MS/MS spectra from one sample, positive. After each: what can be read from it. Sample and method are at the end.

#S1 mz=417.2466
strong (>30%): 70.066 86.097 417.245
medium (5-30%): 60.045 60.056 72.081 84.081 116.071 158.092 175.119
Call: Ion C17H33N6O6+, likely [M+H]+ of C17H32N6O6; structure open. Likely class: Polypeptides. (p = 0.99). Eluted at 1.1 min.
Annotated peaks: 60.045: C2H6NO+; 70.066: C4H8N+; 72.081: C4H10N+; 84.081: C5H10N+; 86.097: C5H12N+; 116.071: C5H10NO2+; 158.092: C6H12N3O2+; 175.119: C6H15N4O2+; 417.245: C17H33N6O6+ precursor

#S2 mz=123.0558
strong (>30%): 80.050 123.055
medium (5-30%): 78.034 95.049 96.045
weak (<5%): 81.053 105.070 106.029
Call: [M+H]+ of Nicotinamide (C6H6N2O); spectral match. NC(=O)c1cccnc1. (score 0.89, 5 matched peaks). Eluted at 1.1 min.
Annotated peaks: 78.034: C5H4N+ (CH3NO lost); 80.050: C5H6N+ (HNCO lost); 96.045: C5H6NO+ (HCN lost); 106.029: C6H4NO+ (NH3 lost); 123.055: C6H7N2O+ precursor

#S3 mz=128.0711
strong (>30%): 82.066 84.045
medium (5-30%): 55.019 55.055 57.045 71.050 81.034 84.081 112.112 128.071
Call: Composition C6H10NO2+; not identified further. (p = 1.00). Eluted at 1.1 min.
Annotated peaks: 55.019: C3H3O+ (C3H7NO lost); 55.055: C4H7+ (C2H3NO2 lost); 71.050: C4H7O+ (C2H3NO lost); 81.034: C5H5O+ (CH5NO lost); 82.066: C5H8N+ (CH2O2 lost); 84.045: C4H6NO+ (C2H4O lost); 84.081: C5H10N+ (CO2 lost); 128.071: C6H10NO2+ precursor

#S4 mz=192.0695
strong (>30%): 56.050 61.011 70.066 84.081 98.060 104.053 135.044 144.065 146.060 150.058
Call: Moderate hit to N-acetyl-dl-methionine, C(C)(=O)NC(CCSC)C(=O)O; C7H13NO3S as [M+H]+. The formula is firmer than the structure. Compound class: Carboxylic acids and derivatives. Eluted at 1.2 min.
Annotated peaks: 56.050: C3H6N+; 61.011: C2H5S+; 70.066: C4H8N+; 84.081: C5H10N+; 98.060: C5H8NO+ (C2H6O2S lost); 104.053: C4H10NS+ (C3H4O3 lost); 144.065: C6H10NO3+ (CH4S lost); 150.058: C5H12NO2S+ (C2H2O lost)

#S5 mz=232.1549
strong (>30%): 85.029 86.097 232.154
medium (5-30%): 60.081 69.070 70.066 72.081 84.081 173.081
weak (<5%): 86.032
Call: Lipid: CAR 4:0 (C11H21NO4, [M+H]+). Eluted at 1.2 min.
Annotated peaks: 60.081: C3H10N+; 69.070: C5H9+; 70.066: C4H8N+; 72.081: C4H10N+; 84.081: C5H10N+; 85.029: C4H5O2+; 86.097: C5H12N+; 173.081: C8H13O4+ (C3H9N lost); 232.154: C11H22NO4+ precursor

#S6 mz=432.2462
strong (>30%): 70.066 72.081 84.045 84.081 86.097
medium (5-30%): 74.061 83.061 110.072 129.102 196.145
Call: Ion C18H34N5O7+, likely [M+H]+ of C18H33N5O7; structure open. (p = 0.98). Eluted at 1.3 min.
Annotated peaks: 70.066: C4H8N+; 72.081: C4H10N+; 74.061: C3H8NO+; 83.061: C4H7N2+; 84.045: C4H6NO+; 84.081: C5H10N+; 86.097: C5H12N+; 110.072: C5H8N3+; 129.102: C6H13N2O+; 196.145: C10H18N3O+
Ranked candidates for C18H33N5O7 [M+H]+: 0.14 CC(C)CC(NC(=O)C(N)CCC(N)=O)C(=O)NC(C)C(=O)NC(C(=O)O)C(C)O (in silico); 0.04 CCC(C)C(NC(=O)C(N)CCC(N)=O)C(=O)NC(C)C(=O)NC(C(=O)O)C(C)O (in silico); 0.82 something else

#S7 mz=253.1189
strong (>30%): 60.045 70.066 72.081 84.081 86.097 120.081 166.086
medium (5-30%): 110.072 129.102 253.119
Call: C12H16N2O4, [M+H]+: Ser-phe or an isomer (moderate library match). c1(CC(NC(=O)C(N)CO)C(=O)O)ccccc1. Eluted at 1.3 min.
Annotated peaks: 60.045: C2H6NO+; 70.066: C4H8N+; 72.081: C4H10N+; 84.081: C5H10N+; 86.097: C5H12N+; 120.081: C8H10N+; 129.102: C6H13N2O+; 166.086: C9H12NO2+ (C3H5NO2 lost); 253.119: C12H17N2O4+ precursor

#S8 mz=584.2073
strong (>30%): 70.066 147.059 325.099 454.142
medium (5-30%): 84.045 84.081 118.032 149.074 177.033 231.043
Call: Ion C21H38N5O10S2+, likely [M+H]+ of C21H37N5O10S2; structure open. (p = 0.94). Eluted at 1.4 min.
Annotated peaks: 70.066: C4H8N+; 84.045: C4H6NO+; 84.081: C5H10N+; 118.032: C4H8NOS+; 147.059: C5H11N2OS+; 149.074: C5H13N2OS+
Ranked candidates for C21H37N5O10S2 [M+H]+: 0.23 CC(C)(CO)C(O)C(=O)NCCC(=O)NCCSSCC(NC(=O)CCC(N)C(=O)O)C(=O)NCC(=O)O (in silico); 0.77 something else

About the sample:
Source: Mus musculus
Acquired on: Q Exactive Plus
Study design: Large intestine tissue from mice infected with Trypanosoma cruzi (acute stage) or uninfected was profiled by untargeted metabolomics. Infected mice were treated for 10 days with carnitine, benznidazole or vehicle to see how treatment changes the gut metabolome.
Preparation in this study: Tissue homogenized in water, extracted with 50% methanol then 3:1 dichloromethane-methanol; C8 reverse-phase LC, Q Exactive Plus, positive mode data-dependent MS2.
Sample metadata: time: 10 days of treatment; health: uninfected; intestine segment position: A; material: large intestine tissue; treatment: none (uninfected)
Dataset: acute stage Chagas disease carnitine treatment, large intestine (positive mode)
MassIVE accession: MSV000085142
